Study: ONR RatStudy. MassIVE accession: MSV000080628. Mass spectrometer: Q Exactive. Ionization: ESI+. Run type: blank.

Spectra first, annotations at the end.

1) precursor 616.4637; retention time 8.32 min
# > 20 %
117.091 [C6H13O2+] / 175.133 [C9H19O3+]
# 5–20 %
115.076 [C6H11O2+] / 233.175 [C12H25O4+]
# ≤ 5 %
101.096 / 118.094 / 120.093 / 135.148 / 176.136 / 202.073 / 291.218 / 347.116 / 372.385 / 498.079 / 592.472
2) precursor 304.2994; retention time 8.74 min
# > 20 %
91.054 [C7H7+] / 212.237 [C14H30N+ loss of C7H8] / 304.299 [C21H38N+ precursor]
# 5–20 %
90.977 / 180.102
# ≤ 5 %
92.058 / 101.071 / 213.241
3) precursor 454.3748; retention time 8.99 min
# > 20 %
89.060 [C4H9O2+] / 133.086 [C6H13O3+] / 283.175 [C12H27O7+]
# 5–20 %
85.101 [C6H13+] / 117.091 [C6H13O2+] / 177.113 [C8H17O4+] / 437.348 [C23H49O7+ loss of NH3]
# ≤ 5 %
87.044 / 90.063 / 90.977 / 195.122 / 239.148 / 243.233 / 284.178 / 413.266 / 438.352 / 447.346
4) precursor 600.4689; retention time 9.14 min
# > 20 %
85.101 [C6H13+] / 89.060 [C4H9O2+] / 133.086 [C6H13O3+]
# 5–20 %
90.977 / 134.089 / 174.161 / 177.113 [C8H17O4+] / 200.952
# ≤ 5 %
87.044 [C4H7O2+] / 161.061 / 165.876 / 306.325 / 455.798
5) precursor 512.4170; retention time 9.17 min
# > 20 %
89.060 [C4H9O2+] / 90.977 / 133.086 [C6H13O3+] / 177.112 [C8H17O4+]
# 5–20 %
85.101 [C6H13+] / 87.044 [C4H7O2+] / 162.998 / 283.263 / 327.201 [C14H31O8+] / 495.386
# ≤ 5 %
80.948 / 117.091 / 256.263 [C16H34NO+] / 283.177 / 328.195 / 496.394
6) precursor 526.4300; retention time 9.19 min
# > 20 %
85.101 [C6H13+] / 89.060 / 133.086 / 177.112 / 327.201 [C14H31O8+]
# 5–20 %
509.406 [C27H57O8+ loss of NH3]
# ≤ 5 %
90.063 / 90.977 / 117.091 / 128.953 / 134.089 / 184.889 / 221.139 / 252.876 / 254.901 / 315.288 / 384.222 / 447.350 / 510.406
7) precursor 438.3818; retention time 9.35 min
# > 20 %
89.060 / 133.086 / 239.149 [C10H23O6+]
# 5–20 %
85.101 [C6H13+] / 151.097 [C6H15O4+] / 177.112 / 184.889 / 421.353 [C23H49O6+ loss of NH3]
# ≤ 5 %
90.977 / 195.123 / 240.153 / 393.321 [C21H45O6+ loss of C2H7N] / 422.355
8) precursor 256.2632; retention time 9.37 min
# > 20 %
256.263 [C16H34NO+ precursor]
# 5–20 %
88.076 [C4H10NO+] / 102.092 [C5H12NO+]
# ≤ 5 %
80.948 / 81.070 [C6H9+] / 83.086 [C6H11+] / 87.977 / 89.060 / 90.977 / 95.085 [C7H11+] / 97.065 [C6H9O+] / 97.101 [C7H13+] / 109.101 [C8H13+] / 116.107 [C6H14NO+] / 118.972 / 120.987 / 130.122 [C7H16NO+] / 133.086 / 135.117 [C10H15+] / 174.102 / 186.913 / 195.138 / 239.149
9) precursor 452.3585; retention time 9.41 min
# > 20 %
89.060 [C4H9O2+] / 133.086 [C6H13O3+] / 239.149 [C10H23O6+] / 407.337 [C22H47O6+ loss of CH3NO]
# 5–20 %
80.948 / 85.101 [C6H13+] / 90.977 / 151.096 [C6H15O4+] / 177.113 [C8H17O4+] / 184.889 / 408.340
# ≤ 5 %
97.102 / 99.117 / 107.070 / 111.117 / 134.089 / 145.122 / 149.023 / 240.152 / 257.247 / 284.813 / 447.351
10) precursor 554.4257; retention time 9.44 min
# > 20 %
89.060 [C4H9O2+] / 133.086 [C6H13O3+] / 177.112 [C8H17O4+] / 327.201 [C14H31O8+]
# 5–20 %
85.101 [C6H13+] / 87.044 [C4H7O2+] / 117.091 [C6H13O2+] / 184.889 / 205.107 [C9H17O5+] / 554.426 [C28H60NO9+ precursor]
# ≤ 5 %
90.977 / 107.967 / 134.089 / 349.949 / 509.402
11) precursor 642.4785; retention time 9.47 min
# > 20 %
85.101 [C6H13+] / 89.060 [C4H9O2+] / 133.086 [C6H13O3+] / 177.112 [C8H17O4+] / 642.472 [C32H68NO11+ precursor]
# 5–20 %
87.044 [C4H7O2+] / 117.091 [C6H13O2+] / 184.889 / 205.107 [C9H17O5+]
# ≤ 5 %
178.116 / 250.200 / 300.262 / 318.008 / 415.257 / 625.971 / 638.490
12) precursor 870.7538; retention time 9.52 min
# > 20 %
79.054 [C6H7+] / 81.070 [C6H9+] / 83.086 [C6H11+] / 85.101 [C6H13+] / 93.070 [C7H9+] / 95.086 [C7H11+] / 107.086 [C8H11+] / 109.101 [C8H13+] / 121.101 [C9H13+] / 123.117 [C9H15+] / 133.101 [C10H13+] / 135.117 [C10H15+] / 261.221 [C18H29O+] / 573.488 [C37H65O4+] / 574.491 / 575.504 [C37H67O4+] / 576.508 / 597.488 [C39H65O4+] / 598.492
# 5–20 %
91.054 [C7H7+] / 97.101 [C7H13+] / 105.070 [C8H9+] / 119.086 [C9H11+] / 131.085 [C10H11+] / 137.133 [C10H17+] / 145.101 [C11H13+] / 147.116 [C11H15+] / 149.133 [C11H17+] / 159.117 [C12H15+] / 161.132 [C12H17+] / 163.148 [C12H19+] / 173.133 [C13H17+] / 243.211 [C18H27+] / 263.237 [C18H31O+] / 313.273 [C19H37O3+] / 317.247 [C21H33O2+]
13) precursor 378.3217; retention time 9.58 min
# > 20 %
85.101 [C6H13+] / 89.060 / 133.086 / 151.097 [C6H15O4+] / 156.139 [C9H18NO+] / 179.092 [C7H15O5+]
# 5–20 %
157.142 / 161.081 [C7H13O4+] / 333.299 [C19H41O4+ loss of CH3NO]
# ≤ 5 %
90.063 / 91.927 / 100.076 / 107.071 / 152.100 / 180.096 / 184.889 / 361.295
14) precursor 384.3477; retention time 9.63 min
# > 20 %
83.086 [C6H11+] / 95.086 [C7H11+] / 97.101 [C7H13+] / 321.315 [C22H41O+ loss of CH5NO2] / 338.341 [C22H44NO+ loss of CH2O2] / 339.345
# 5–20 %
81.070 [C6H9+] / 100.075 [C5H10NO+] / 109.101 [C8H13+] / 111.080 [C7H11O+] / 111.117 [C8H15+] / 121.101 [C9H13+] / 128.107 [C7H14NO+] / 135.117 [C10H15+] / 149.133 [C11H17+] / 303.304 [C22H39+ loss of CH7NO3]
# ≤ 5 %
80.948 / 85.101 [C6H13+] / 86.060 [C4H8NO+] / 97.065 [C6H9O+] / 106.971 / 114.092 [C6H12NO+] / 123.117 / 137.133 / 151.148 / 163.148 [C12H19+] / 262.149 / 268.262 / 282.121 / 304.306 / 322.320
15) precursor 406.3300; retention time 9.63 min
# > 20 %
360.324 [C22H43NNaO+ loss of CH2O2] / 406.329 [C23H45NNaO3+ precursor]
# 5–20 %
89.060 / 361.327
# ≤ 5 %
81.062 / 89.976 / 133.086 / 142.899 / 262.796 / 283.263 [C18H35O2+]
16) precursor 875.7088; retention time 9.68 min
# > 20 %
875.710 [C55H96NaO6+ precursor]
# 5–20 %
81.070 [C6H9+] / 95.086 [C7H11+] / 109.101 [C8H13+] / 575.507 / 595.467 [C37H64NaO4+] / 597.488 / 619.471 [C39H64NaO4+]
# ≤ 5 %
79.054 [C6H7+] / 83.086 [C6H11+] / 85.101 [C6H13+] / 89.060 / 91.054 [C7H7+] / 93.070 [C7H9+] / 97.101 [C7H13+] / 105.070 [C8H9+] / 107.086 [C8H11+] / 119.086 [C9H11+] / 121.101 [C9H13+] / 123.117 [C9H15+] / 133.101 [C10H13+] / 135.117 [C10H15+] / 147.117 [C11H15+] / 199.767 / 217.126 / 243.188 / 377.174 / 418.098 / 573.491 / 576.505 / 596.477 [C37H65NaO4+•] / 598.489 / 620.477 / 762.937 / 854.116
17) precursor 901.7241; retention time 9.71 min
# > 20 %
901.726 [C57H98NaO6+ precursor]
# 5–20 %
79.054 [C6H7+] / 81.070 [C6H9+] / 93.070 [C7H9+] / 95.085 [C7H11+] / 109.101 [C8H13+] / 121.101 [C9H13+] / 619.471 / 621.485 [C39H66NaO4+] / 623.502
# ≤ 5 %
83.086 [C6H11+] / 91.054 [C7H7+] / 91.926 / 97.101 [C7H13+] / 105.070 [C8H9+] / 107.085 [C8H11+] / 119.086 [C9H11+] / 123.117 [C9H15+] / 131.086 [C10H11+] / 133.101 [C10H13+] / 135.117 [C10H15+] / 137.132 [C10H17+] / 147.117 [C11H15+] / 149.133 [C11H17+] / 161.133 [C12H17+] / 163.148 [C12H19+] / 301.213 [C18H30NaO2+] / 447.350 / 597.486 / 599.508 / 600.507 / 601.517 / 602.520 / 620.476 / 622.490 / 624.502
18) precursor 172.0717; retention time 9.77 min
# > 20 %
130.061 [C4H8N3O2+ loss of C2H2O]
# 5–20 %
89.071 [C3H9N2O+ loss of C3HNO2] / 100.112 / 131.082
# ≤ 5 %
113.034 / 113.071 / 131.066 / 149.941 / 172.072 [C6H10N3O3+ precursor]

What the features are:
1 (616.4637): [M+NH4]+ of C30H62O11: PPG (10), CC(O)COC(C)COC(C)COC(C)COC(C)COC(C)COC(C)COC(C)COC(C)COC(C)CO, or an isomer much like it. Class: Organooxygen compounds.
Structure candidates for C30H62O11 [M+NH4]+, most likely first: PPG (10), CC(O)COC(C)COC(C)COC(C)COC(C)COC(C)COC(C)COC(C)COC(C)COC(C)CO 23% | CC(O)COC(C)COC(C)COC(C)COC(C)COCC(C)OCC(C)OCC(C)OCC(C)OCC(C)O 10% | something else 67%
2 (304.2994): [M]+ of C21H38N: Benzododecinium, CCCCCCCCCCCC[N+](C)(C)Cc1ccccc1, or an isomer much like it. Class: Benzene and substituted derivatives.
Structure candidates for C21H38N [M]+, most likely first: Benzododecinium, CCCCCCCCCCCC[N+](C)(C)Cc1ccccc1 46% | something else 54%
3 (454.3748): Likely formula C23H48O7 ([M+NH4]+, ion C23H52NO7+). Class: Organooxygen compounds.
Structure candidates for C23H48O7 [M+NH4]+, most likely first: CCCCCCCCCCCOCCOCCOCCOCCOCCOCCO 13% | CCCCCCCCCC(C)OCCOCCOCCOCCOCCOCCO (in silico) 11% | CCCCCCC(CCCC)OCCOCCOCCOCCOCCOCCO 3% | CCCCCCCCC(CC)OCCOCCOCCOCCOCCOCCO (in silico) 3% | something else 70%
4 (600.4689): [M+NH4]+ of C30H62O10: Polidocanol, CCCCCCCCCCCCOCCOCCOCCOCCOCCOCCOCCOCCOCCO, or an isomer much like it. Class: Organooxygen compounds.
Structure candidates for C30H62O10 [M+NH4]+, most likely first: Polidocanol, CCCCCCCCCCCCOCCOCCOCCOCCOCCOCCOCCOCCOCCO 42% | something else 58%
5 (512.4170): Likely formula C26H54O8 ([M+NH4]+, ion C26H58NO8+). Class: Organooxygen compounds.
Structure candidates for C26H54O8 [M+NH4]+, most likely first: Dodecylheptaglycol, CCCCCCCCCCCCOCCOCCOCCOCCOCCOCCOCCO 30% | something else 70%
6 (526.4300): Likely formula C27H56O8 ([M+NH4]+, ion C27H60NO8+). Class: Organooxygen compounds.
Structure candidates for C27H56O8 [M+NH4]+, most likely first: CCCCCCCCCCCCCOCCOCCOCCOCCOCCOCCOCCO 19% | CCCCCCCCCCCC(C)OCCOCCOCCOCCOCCOCCOCCO (in silico) 10% | something else 71%
7 (438.3818): Likely formula C23H48O6 ([M+NH4]+, ion C23H52NO6+). Class: Organooxygen compounds.
Structure candidates for C23H48O6 [M+NH4]+, most likely first: 2-[2-[2-[2-(2-tridecoxyethoxy)ethoxy]ethoxy]ethoxy]ethanol, CCCCCCCCCCCCCOCCOCCOCCOCCOCCO 30% | something else 70%
8 (256.2632): Likely formula C16H33NO ([M+H]+, ion C16H34NO+). Class: Fatty Acyls.
Structure candidates for C16H33NO [M+H]+, most likely first: Palmitamide, CCCCCCCCCCCCCCCC(N)=O 13% | something else 87%
9 (452.3585): Likely formula C23H46O7 ([M+NH4]+, ion C23H50NO7+).
Structure candidates for C23H46O7 [M+NH4]+, most likely first: C=CCCCCCCCCCOCCOCCOCCOCCOCCOCCO 8% | CCCCCCCCCCCCOCCOCCOCCOCCOCCOC=O (in silico) 8% | something else 84%
10 (554.4257): Likely formula C28H56O9 ([M+NH4]+, ion C28H60NO9+). Class: Carboxylic acids and derivatives.
Structure candidates for C28H56O9 [M+NH4]+, most likely first: CCCCCCCCCCCCCOCCOCCOCCOCCOCCOCCOCCOC=O (in silico) 14% | something else 86%
11 (642.4785): Likely formula C32H64O11 ([M+NH4]+, ion C32H68NO11+).
12 (870.7538): triacylglycerol; TG 52:5; C55H96O6; [M+NH4]+.
13 (378.3217): Composition C20H44NO5+; not identified further.
14 (384.3477): Likely formula C23H45NO3 ([M+H]+, ion C23H46NO3+).
15 (406.3300): Likely formula C23H45NO3 ([M+Na]+, ion C23H45NNaO3+). Another ion of the same compound would help confirm this.
16 (875.7088): Likely formula C55H96O6 ([M+Na]+, ion C55H96NaO6+). Class: Glycerolipids.
17 (901.7241): Likely formula C57H98O6 ([M+Na]+, ion C57H98NaO6+). Class: Glycerolipids.
18 (172.0717): Likely formula C6H9N3O3 ([M+H]+, ion C6H10N3O3+).
Structure candidates for C6H9N3O3 [M+H]+, most likely first: CC(=O)NC1CNC(=O)NC1=O (in silico) 9% | N-(4-methyl-2,5-dioxoimidazolidin-4-yl)acetamide, CC(=O)NC1(C)NC(=O)NC1=O 8% | N-[(2,5-dioxoimidazolidin-4-yl)methyl]acetamide, CC(=O)NCC1NC(=O)NC1=O 7% | N-(3-methyl-2,5-dioxoimidazolidin-4-yl)acetamide, CC(=O)NC1C(=O)NC(=O)N1C 5% | something else 71%
